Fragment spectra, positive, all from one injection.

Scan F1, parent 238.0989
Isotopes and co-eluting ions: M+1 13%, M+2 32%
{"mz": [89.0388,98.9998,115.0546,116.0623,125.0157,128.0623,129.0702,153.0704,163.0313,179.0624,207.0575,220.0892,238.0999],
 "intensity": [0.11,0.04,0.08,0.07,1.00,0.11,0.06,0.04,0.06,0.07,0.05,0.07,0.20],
 "ion": ["C7H5+","C5H4Cl+","C9H7+","","C7H6Cl+ chlorobenzyl","C10H8+•","C10H9+","","C10H8Cl+ loss of C3H9NO","","","","C13H17ClNO+ (precursor)"]}
Annotation?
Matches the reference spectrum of Ketamine. Formula C13H16ClNO, ion [M+H]+, structure CNC1(c2ccccc2Cl)CCCCC1=O. Retention 437 s. Energy setting: 53.

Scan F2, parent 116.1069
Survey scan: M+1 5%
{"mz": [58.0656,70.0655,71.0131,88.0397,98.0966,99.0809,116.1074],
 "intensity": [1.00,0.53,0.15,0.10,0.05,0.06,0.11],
 "ion": ["C3H8N+ loss of C3H6O","C4H8N+ loss of C2H6O","","","C6H12N+ loss of H2O","C6H11O+ loss of NH3","C6H14NO+ (precursor)"]}
Which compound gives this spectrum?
The ion is C6H14NO+. Retention 434 s. Energy setting: 53.

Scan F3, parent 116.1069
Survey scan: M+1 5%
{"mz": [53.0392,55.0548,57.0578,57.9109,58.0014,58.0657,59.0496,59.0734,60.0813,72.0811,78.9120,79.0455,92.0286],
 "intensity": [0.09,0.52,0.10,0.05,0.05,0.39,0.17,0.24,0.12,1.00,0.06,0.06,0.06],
 "ion": ["C4H5+ loss of C2H9NO","C4H7+ loss of C2H7NO","","","","C3H8N+ loss of C3H6O","C3H7O+ loss of C3H7N","","C3H10N+ loss of C3H4O","C4H10N+ loss of C2H4O","","",""]}
Identity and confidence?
The ion is C6H14NO+. Retention 434 s. Energy setting: 53.

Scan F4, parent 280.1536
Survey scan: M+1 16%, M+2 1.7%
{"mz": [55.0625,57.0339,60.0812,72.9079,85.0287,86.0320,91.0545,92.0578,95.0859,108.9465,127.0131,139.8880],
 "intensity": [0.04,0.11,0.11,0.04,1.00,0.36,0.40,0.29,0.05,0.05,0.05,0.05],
 "ion": ["","C3H5O+","C3H10N+","","C4H5O2+","","C7H7+","","C7H11+","","",""]}
Annotation?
The ion is C15H22NO4+. Retention 441 s. Energy setting: 53.

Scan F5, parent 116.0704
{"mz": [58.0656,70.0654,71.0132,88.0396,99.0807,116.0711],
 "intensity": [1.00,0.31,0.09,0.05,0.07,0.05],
 "ion": ["C3H8N+ loss of C2H2O2","C4H8N+ loss of CH2O2","C3H3O2+ loss of C2H7N","C3H6NO2+ loss of C2H4","","C5H10NO2+ (precursor)"]}
What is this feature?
Ion C5H10NO2+, likely [M+H]+ of C5H9NO2; structure open. Retention 434 s. Energy setting: 53.

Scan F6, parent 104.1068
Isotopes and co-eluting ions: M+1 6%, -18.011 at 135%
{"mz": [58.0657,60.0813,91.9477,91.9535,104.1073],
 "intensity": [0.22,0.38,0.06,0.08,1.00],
 "ion": ["C3H8N+ loss of C2H6O","C3H10N+ loss of C2H4O","","","C5H14NO+ (precursor)"]}
What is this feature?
The ion is C5H14NO+. Retention 424 s. Energy setting: 53.

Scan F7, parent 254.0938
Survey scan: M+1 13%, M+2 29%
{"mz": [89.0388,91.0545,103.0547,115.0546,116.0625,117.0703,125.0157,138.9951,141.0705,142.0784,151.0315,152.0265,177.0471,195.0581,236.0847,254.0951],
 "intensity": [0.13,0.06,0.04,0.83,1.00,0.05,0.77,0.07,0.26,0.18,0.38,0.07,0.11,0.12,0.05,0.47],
 "ion": ["C7H5+","C7H7+","C8H7+","C9H7+","C9H8+•","C9H9+","C7H6Cl+","C7H4ClO+","C11H9+","C11H10+•","C9H8Cl+","C8H7ClN+","C11H10Cl+ loss of C2H7NO2","C11H12ClO+ loss of C2H5NO","C13H15ClNO+ loss of H2O","C13H17ClNO2+ (precursor)"]}
Annotation?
The ion is C13H17ClNO2+. Retention 417 s. Energy setting: 53.

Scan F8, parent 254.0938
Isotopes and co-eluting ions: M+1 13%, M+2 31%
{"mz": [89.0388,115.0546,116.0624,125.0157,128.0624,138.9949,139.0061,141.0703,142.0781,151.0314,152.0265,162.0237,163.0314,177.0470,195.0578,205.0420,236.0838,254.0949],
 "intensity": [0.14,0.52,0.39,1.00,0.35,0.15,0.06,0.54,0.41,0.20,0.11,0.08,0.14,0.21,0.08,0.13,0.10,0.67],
 "ion": ["C7H5+","C9H7+","C9H8+•","C7H6Cl+","C10H8+•","C7H4ClO+","","C11H9+","C11H10+•","C9H8Cl+","C8H7ClN+","","C10H8Cl+ loss of C3H9NO2","C11H10Cl+ loss of C2H7NO2","C11H12ClO+ loss of C2H5NO","C12H10ClO+ loss of CH7NO","C13H15ClNO+ loss of H2O","C13H17ClNO2+ (precursor)"]}
Identity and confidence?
Ion C13H17ClNO2+, likely [M+H]+ of C13H16ClNO2; structure open. Retention 393 s. Energy setting: 53.
Ranked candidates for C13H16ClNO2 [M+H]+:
Cyclohexanone, 2-(2-chlorophenyl)-6-hydroxy-2-(methylamino), CNC1(c2ccccc2Cl)CCCC(O)C1=O: 0.48
CNC1(c2ccccc2Cl)CCC(O)CC1=O: 0.06
none of these: 0.46

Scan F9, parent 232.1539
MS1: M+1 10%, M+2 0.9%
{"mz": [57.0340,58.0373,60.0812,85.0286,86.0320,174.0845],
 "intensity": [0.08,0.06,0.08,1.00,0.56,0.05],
 "ion": ["C3H5O+","","C3H10N+","C4H5O2+","",""]}
What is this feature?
C11H21NO4, seen as [M+H]+: CAR 4:0. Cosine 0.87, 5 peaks. Retention 444 s. Energy setting: 53.

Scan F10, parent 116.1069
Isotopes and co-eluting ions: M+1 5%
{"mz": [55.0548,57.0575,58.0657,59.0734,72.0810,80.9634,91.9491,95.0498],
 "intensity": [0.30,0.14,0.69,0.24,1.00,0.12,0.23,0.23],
 "ion": ["C4H7+ loss of C2H7NO","","C3H8N+ loss of C3H6O","","C4H10N+ loss of C2H4O","","",""]}
Best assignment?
The ion is C6H14NO+. Retention 388 s. Energy setting: 53.

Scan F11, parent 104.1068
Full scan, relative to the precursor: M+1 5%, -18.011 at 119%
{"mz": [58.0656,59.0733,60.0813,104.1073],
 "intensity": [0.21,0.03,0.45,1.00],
 "ion": ["C3H8N+ loss of C2H6O","","C3H10N+ loss of C2H4O","C5H14NO+ (precursor)"]}
Best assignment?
The ion is C5H14NO+. Class: Organonitrogen compounds. Possibly formed in the source. Retention 400 s. Energy setting: 53.

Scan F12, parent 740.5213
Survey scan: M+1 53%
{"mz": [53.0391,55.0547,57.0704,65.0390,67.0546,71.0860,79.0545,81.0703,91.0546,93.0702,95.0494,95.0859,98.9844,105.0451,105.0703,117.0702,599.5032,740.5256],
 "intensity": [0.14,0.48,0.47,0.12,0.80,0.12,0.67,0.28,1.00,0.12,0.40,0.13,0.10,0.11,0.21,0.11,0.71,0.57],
 "ion": ["C4H5+","C4H7+","C4H9+","C5H5+","C5H7+","C5H11+","C6H7+","C6H9+","C7H7+","C7H9+","C6H7O+","C7H11+","H4O4P+","","C8H9+","C9H9+","","C41H75NO8P+ (precursor)"]}
What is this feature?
Level 3: PE 36:4 | C41H74NO8P | [M+H]+. Retention 420 s. Energy setting: 53.

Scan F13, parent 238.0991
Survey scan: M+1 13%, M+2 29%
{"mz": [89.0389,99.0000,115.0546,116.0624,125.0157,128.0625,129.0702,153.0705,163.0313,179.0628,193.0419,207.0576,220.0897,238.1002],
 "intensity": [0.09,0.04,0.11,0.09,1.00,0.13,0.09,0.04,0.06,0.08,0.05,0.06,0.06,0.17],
 "ion": ["C7H5+","C5H4Cl+","C9H7+","","C7H6Cl+ chlorobenzyl","C10H8+•","C10H9+","","C10H8Cl+ loss of C3H9NO","","","","","C13H17ClNO+ (precursor)"]}
Identity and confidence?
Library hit: Ketamine; C13H16ClNO; [M+H]+; CNC1(c2ccccc2Cl)CCCCC1=O. Retention 390 s. Energy setting: 53.

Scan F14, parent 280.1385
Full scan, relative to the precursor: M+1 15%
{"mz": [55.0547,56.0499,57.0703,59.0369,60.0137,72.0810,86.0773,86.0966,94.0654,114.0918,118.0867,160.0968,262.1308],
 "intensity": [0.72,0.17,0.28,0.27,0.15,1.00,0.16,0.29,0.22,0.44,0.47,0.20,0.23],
 "ion": ["C4H7+","C3H6N+","C4H9+","","","C4H10N+","","C5H12N+","C6H8N+","C6H12NO+","C5H12NO2+","C7H14NO3+",""]}
What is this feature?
Ion C11H22NO7+, likely [M+H]+ of C11H21NO7; structure open. Retention 407 s. Energy setting: 53.
Ranked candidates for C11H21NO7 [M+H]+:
CC(C)C(NC1OC(CO)C(O)C(O)C1O)C(=O)O: 0.15
CC(C)C(NC(C=O)C(O)C(O)C(O)CO)C(=O)O: 0.12
Fructosyl valine, CC(C)C(NC1(CO)OC(CO)C(O)C1O)C(=O)O: 0.04
CC(C)C(N)C(=O)OC(C=O)C(O)C(O)C(O)CO: 0.03
none of these: 0.66

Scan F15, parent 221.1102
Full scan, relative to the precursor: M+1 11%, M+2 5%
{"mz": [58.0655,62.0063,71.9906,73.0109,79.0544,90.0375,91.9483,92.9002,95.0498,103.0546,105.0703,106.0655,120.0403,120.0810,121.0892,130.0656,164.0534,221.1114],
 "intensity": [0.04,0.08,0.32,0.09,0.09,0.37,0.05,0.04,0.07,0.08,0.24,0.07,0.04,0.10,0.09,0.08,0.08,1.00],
 "ion": ["C3H8N+","CH4NS+","C2H2NS+","C3H5S+","C6H7+","C3H8NS+","","","","C8H7+","C8H9+","C7H8N+","","C8H10N+","C8H11N+•","C9H8N+ loss of C3H9NS","C9H10NS+ loss of C3H7N","C12H17N2S+ (precursor)"]}
What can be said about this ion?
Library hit: Xylazine; C12H16N2S; [M+H]+; Cc1cccc(C)c1NC1=NCCCS1. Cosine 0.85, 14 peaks. Retention 427 s. Energy setting: 53.

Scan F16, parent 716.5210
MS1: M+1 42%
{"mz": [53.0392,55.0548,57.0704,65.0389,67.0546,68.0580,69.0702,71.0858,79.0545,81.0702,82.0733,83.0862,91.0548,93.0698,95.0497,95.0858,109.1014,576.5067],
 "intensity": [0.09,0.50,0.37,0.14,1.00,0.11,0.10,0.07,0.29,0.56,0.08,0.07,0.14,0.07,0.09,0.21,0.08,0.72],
 "ion": ["C4H5+","C4H7+","C4H9+","C5H5+","C5H7+","","C5H9+","C5H11+","C6H7+","C6H9+","","C6H11+","C7H7+","C7H9+","C6H7O+","C7H11+","C8H13+",""]}
What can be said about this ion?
Best ion formula, uncertain: C39H75NO8P+. Retention 427 s. Energy setting: 53.

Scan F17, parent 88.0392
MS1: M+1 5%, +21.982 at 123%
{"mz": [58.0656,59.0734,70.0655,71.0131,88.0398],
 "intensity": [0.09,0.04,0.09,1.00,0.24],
 "ion": ["","","","C3H3O2+ loss of NH3","C3H6NO2+ (precursor)"]}
Annotation?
The ion is C3H6NO2+. Retention 407 s. Energy setting: 53.

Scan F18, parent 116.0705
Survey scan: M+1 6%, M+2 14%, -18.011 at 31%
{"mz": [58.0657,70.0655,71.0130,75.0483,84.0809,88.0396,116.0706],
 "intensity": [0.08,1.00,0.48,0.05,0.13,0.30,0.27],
 "ion": ["C3H8N+ loss of C2H2O2","C4H8N+ loss of CH2O2","C3H3O2+ loss of C2H7N","","","C3H6NO2+ loss of C2H4","C5H10NO2+ (precursor)"]}
Identity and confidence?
Ion C5H10NO2+, likely [M+H]+ of C5H9NO2; structure open. Class: Carboxylic acids and derivatives. Retention 406 s. Energy setting: 53.
Ranked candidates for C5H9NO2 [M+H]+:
Proline, O=C(O)C1CCCN1: 0.41
none of these: 0.59

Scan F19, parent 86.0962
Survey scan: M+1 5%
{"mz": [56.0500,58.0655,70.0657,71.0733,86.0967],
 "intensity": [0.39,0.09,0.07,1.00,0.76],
 "ion": ["C3H6N+ loss of C2H6","C3H8N+ loss of C2H4","C4H8N+ loss of CH4","","C5H12N+ (precursor)"]}
What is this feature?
The ion is C5H12N+. Class: Organonitrogen compounds. Retention 428 s. Energy setting: 53.

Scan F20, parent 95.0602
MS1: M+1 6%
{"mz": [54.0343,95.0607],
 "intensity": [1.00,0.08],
 "ion": ["C3H4N+ loss of C2H3N","C5H7N2+ (precursor)"]}
Best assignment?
The ion is C5H7N2+. Retention 440 s. Energy setting: 53.

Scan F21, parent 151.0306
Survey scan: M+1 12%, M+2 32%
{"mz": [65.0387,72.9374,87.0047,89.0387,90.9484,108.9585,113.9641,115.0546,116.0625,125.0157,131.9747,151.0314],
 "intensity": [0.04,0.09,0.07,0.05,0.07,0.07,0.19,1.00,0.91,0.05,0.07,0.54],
 "ion": ["C5H5+ loss of C4H3Cl","","","C7H5+ loss of C2H3Cl","","","","C9H7+ loss of HCl","C9H8+•","C7H6Cl+ loss of C2H2","","C9H8Cl+ (precursor)"]}
Which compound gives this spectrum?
The ion is C9H8Cl+. Retention 398 s. Energy setting: 53.

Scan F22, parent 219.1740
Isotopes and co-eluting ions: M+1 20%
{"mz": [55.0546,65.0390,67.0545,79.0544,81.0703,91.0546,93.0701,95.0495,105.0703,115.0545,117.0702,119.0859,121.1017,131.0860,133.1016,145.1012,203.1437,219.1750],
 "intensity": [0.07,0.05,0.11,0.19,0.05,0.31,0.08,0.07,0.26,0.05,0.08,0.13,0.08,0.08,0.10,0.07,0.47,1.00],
 "ion": ["C4H7+","C5H5+","C5H7+","C6H7+","C6H9+","C7H7+","C7H9+","C6H7O+","C8H9+","C9H7+","C9H9+","C9H11+","C9H13+ loss of C6H10O","C10H11+ loss of C5H12O","C10H13+ loss of C5H10O","C11H13+ loss of C4H10O","C14H19O+ loss of CH4","C15H23O+ (precursor)"]}
Identity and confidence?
The ion is C15H23O+. Retention 403 s. Energy setting: 53.

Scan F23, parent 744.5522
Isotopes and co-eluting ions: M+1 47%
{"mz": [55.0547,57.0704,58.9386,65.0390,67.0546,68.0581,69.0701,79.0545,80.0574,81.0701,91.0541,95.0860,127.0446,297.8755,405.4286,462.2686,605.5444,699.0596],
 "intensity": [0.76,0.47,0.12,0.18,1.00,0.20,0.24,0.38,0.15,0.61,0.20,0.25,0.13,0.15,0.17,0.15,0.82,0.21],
 "ion": ["C4H7+","C4H9+","","C5H5+","C5H7+","","C5H9+","C6H7+","","C6H9+","C7H7+","C7H11+","","","","","",""]}
Annotation?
Tentative: PE 36:2 (C41H78NO8P, [M+H]+). Sum composition; the individual chains are not resolved. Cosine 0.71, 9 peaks. Retention 428 s. Energy setting: 53.

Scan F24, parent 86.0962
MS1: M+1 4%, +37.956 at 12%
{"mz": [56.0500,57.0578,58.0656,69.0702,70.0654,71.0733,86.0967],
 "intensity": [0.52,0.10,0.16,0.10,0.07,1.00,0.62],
 "ion": ["C3H6N+ loss of C2H6","","C3H8N+ loss of C2H4","C5H9+ loss of NH3","C4H8N+ loss of CH4","","C5H12N+ (precursor)"]}
Which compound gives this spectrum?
The ion is C5H12N+. Retention 401 s. Energy setting: 53.

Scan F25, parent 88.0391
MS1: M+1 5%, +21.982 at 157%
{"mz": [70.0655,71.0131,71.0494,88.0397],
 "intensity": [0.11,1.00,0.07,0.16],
 "ion": ["","C3H3O2+ loss of NH3","","C3H6NO2+ (precursor)"]}
Annotation?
The ion is C3H6NO2+. Retention 444 s. Energy setting: 53.

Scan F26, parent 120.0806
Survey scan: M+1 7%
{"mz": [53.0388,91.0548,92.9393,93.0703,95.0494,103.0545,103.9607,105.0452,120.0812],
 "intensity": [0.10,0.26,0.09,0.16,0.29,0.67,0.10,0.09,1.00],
 "ion": ["C4H5+ loss of C4H5N","C7H7+ loss of CH3N","","C7H9+ loss of HCN","","C8H7+ loss of NH3","","","C8H10N+ (precursor)"]}
Which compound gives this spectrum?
The ion is C8H10N+. Possibly formed in the source. Retention 435 s. Energy setting: 53.

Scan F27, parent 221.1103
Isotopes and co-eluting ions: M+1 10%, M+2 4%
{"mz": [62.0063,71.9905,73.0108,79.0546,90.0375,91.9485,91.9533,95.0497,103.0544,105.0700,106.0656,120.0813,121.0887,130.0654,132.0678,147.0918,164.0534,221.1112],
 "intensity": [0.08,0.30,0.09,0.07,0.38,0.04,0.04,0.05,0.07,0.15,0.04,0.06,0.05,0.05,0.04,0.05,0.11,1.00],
 "ion": ["CH4NS+","C2H2NS+","C3H5S+","C6H7+","C3H8NS+","","","","C8H7+","C8H9+","C7H8N+","C8H10N+","C8H11N+•","C9H8N+ loss of C3H9NS","","C9H11N2+ loss of C3H6S","C9H10NS+ loss of C3H7N","C12H17N2S+ (precursor)"]}
Which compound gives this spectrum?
Xylazine, Cc1cccc(C)c1NC1=NCCCS1 or a close isomer (C12H16N2S, [M+H]+). Retention 403 s. Energy setting: 53.
Ranked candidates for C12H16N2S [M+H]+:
Xylazine, Cc1cccc(C)c1NC1=NCCCS1: 0.50
none of these: 0.50

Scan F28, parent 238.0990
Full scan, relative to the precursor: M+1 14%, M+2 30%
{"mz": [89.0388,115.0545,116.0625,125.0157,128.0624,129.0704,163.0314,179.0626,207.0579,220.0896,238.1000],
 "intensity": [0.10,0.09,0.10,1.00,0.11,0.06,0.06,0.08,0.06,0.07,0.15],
 "ion": ["C7H5+","C9H7+","","C7H6Cl+ chlorobenzyl","C10H8+•","C10H9+","C10H8Cl+ loss of C3H9NO","","","","C13H17ClNO+ (precursor)"]}
Annotation?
C13H16ClNO, seen as [M+H]+. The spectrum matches Ketamine, c1ccc(C2(NC)CCCCC2=O)c(Cl)c1 (MSI level 2). Retention 413 s. Energy setting: 53.

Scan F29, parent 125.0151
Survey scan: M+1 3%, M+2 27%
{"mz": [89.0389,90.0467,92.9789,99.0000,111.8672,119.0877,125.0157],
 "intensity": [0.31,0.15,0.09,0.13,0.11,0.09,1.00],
 "ion": ["C7H5+ loss of HCl","C7H6+•","","C5H4Cl+ loss of C2H2","","","C7H6Cl+ (precursor)"]}
Annotation?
The ion is C7H6Cl+. Retention 400 s. Energy setting: 53.

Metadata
Organism: Rattus norvegicus
MS platform: Thermo Q Exactive Orbitrap
Study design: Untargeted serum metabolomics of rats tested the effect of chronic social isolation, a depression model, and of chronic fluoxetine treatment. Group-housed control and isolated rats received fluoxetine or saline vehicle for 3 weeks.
Sample: material: serum; time: 3 weeks treatment; health: chronic social isolation (depression model); treatment: fluoxetine; dose: 15 mg/kg/day
Dataset: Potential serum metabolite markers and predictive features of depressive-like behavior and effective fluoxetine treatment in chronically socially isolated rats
